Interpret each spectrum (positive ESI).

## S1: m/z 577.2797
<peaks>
380.1900  11
333.1528  19
316.1305  39
315.1433  100
270.1222  35
267.1077  17 (C11H15N4O4+)
260.1062  30
248.1555  9
245.1305  14 (C11H21N2O2S+)
230.1483  11
217.1358  84 (C10H21N2OS+)
205.0952  23 (C9H11N5O+•)
188.0688  30 (C9H8N4O+•)
169.1322  54
149.0736  13 (C5H13N2OS+)
129.1008  29
110.0699  11
101.0702  12 (C4H9N2O+)
</peaks>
C27H41N6O6S+; most likely C27H40N6O6S as [M+H]+. No structure assigned. Confidence 0.97. Elutes at 3.5 min.
Possible structures for C27H40N6O6S [M+H]+ (probability): 0.09 CCC(C)C(N)C(=O)NC(CCSC)C(=O)NC(CCC(N)=O)C(=O)NC(Cc1c[nH]c2ccccc12)C(=O)O (in silico); 0.04 CSCCC(NC(=O)C(N)CC(C)C)C(=O)NC(CCC(N)=O)C(=O)NC(Cc1c[nH]c2ccccc12)C(=O)O (in silico); 0.87 other

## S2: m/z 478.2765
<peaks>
478.2760  100 (C22H36N7O5+ precursor)
462.2557  6
461.2514  25 (C22H33N6O5+ (NH3 lost))
332.2086  7
331.2069  39 (C13H27N6O4+)
314.1808  22 (C13H24N5O4+)
285.2029  9 (C12H25N6O2+)
268.1772  12 (C12H22N5O2+)
215.1114  7
197.1023  30 (C8H13N4O2+)
169.1073  36 (C7H13N4O+)
166.0850  7
157.1074  7 (C6H13N4O+)
155.0811  16 (C7H11N2O2+)
154.0966  8 (C7H12N3O+)
140.0798  5
129.1017  6 (C6H13N2O+)
112.0869  8 (C5H10N3+)
</peaks>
C22H36N7O5+; most likely C22H35N7O5 as [M+H]+. No structure assigned. Likely class: Polypeptides. Confidence 0.95. Elutes at 2.5 min.
Possible structures for C22H35N7O5 [M+H]+ (probability): 0.17 CC(C)C(NC(=O)CNC(=O)C(N)CCCNC(=N)N)C(=O)NC(Cc1ccccc1)C(=O)O (in silico); 0.83 other

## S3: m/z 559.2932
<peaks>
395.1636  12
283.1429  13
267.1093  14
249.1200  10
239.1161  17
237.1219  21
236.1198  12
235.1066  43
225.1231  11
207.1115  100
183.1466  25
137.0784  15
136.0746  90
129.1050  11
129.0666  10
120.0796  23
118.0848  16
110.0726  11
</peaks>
Unknown. Elutes at 3.6 min.

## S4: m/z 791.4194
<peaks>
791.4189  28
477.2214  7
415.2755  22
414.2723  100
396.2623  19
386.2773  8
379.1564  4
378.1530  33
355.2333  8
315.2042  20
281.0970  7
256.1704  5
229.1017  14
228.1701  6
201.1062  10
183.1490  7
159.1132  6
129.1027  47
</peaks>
Unknown. Elutes at 3.3 min.

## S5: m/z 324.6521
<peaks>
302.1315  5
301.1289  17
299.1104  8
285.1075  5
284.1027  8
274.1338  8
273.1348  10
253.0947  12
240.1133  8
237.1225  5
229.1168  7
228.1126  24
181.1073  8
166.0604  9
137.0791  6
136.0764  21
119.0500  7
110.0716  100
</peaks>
No annotation. Elutes at 1.8 min.

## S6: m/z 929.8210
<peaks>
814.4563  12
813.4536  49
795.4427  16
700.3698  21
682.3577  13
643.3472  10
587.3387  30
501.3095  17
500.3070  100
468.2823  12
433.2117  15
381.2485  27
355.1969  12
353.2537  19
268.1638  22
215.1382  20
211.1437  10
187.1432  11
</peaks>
Unassigned. Elutes at 3.9 min.

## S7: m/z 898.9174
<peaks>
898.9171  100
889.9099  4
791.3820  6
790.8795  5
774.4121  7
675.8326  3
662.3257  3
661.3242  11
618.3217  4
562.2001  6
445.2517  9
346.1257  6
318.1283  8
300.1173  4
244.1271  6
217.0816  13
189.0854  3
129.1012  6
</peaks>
Unassigned. Elutes at 2.9 min.

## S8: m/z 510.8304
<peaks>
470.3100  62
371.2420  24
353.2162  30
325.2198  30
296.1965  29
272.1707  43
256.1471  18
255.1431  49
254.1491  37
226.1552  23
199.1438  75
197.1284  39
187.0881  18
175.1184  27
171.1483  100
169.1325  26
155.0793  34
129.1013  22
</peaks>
No annotation. Elutes at 3.4 min.

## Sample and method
Sample origin: Mus musculus
Instrument: impact
Study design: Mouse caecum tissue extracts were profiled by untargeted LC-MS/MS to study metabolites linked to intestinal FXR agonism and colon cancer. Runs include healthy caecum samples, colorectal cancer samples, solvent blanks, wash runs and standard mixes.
Material: caecum tissue
Health: colorectal cancer
Extract: methanol-water (1:1)
Method: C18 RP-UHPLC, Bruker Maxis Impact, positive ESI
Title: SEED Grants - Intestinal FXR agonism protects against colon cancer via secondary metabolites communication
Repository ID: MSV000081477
